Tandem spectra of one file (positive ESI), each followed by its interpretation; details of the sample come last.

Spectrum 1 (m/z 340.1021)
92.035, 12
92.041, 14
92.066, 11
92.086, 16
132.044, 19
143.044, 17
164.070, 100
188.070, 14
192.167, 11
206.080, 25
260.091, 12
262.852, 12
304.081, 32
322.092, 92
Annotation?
Ion C15H18NO8+, likely [M+H]+ of C15H17NO8; structure open. Eluted at 4.4 min.
Peak assignments: 132.044 C8H6NO+; 164.070 C9H10NO2+; 188.070 C11H10NO2+; 206.080 C11H12NO3+; 260.091 C14H14NO4+; 304.081 C15H14NO6+; 322.092 C15H16NO7+

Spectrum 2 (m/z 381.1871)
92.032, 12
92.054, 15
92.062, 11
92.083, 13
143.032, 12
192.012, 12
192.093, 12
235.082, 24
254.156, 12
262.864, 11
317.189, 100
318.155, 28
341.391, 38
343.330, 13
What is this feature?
Unknown. Eluted at 4.6 min.

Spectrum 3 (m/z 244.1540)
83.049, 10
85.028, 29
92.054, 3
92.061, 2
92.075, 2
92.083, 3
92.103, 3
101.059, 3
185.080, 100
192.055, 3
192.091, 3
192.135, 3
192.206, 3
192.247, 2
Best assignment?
Ion formula C12H22NO4+; adduct and structure open. Likely class: Fatty Acyls. Eluted at 4.2 min.
Peak assignments: 83.049 C5H7O+; 85.028 C4H5O2+; 185.080 C9H13O4+

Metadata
Sample origin: Homo sapiens
Instrument: LTQ Orbitrap
Method: positive ionization, DDA, LTQ Orbitrap
Treatment: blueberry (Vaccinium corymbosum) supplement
Material: urine
Time: 120 min
Data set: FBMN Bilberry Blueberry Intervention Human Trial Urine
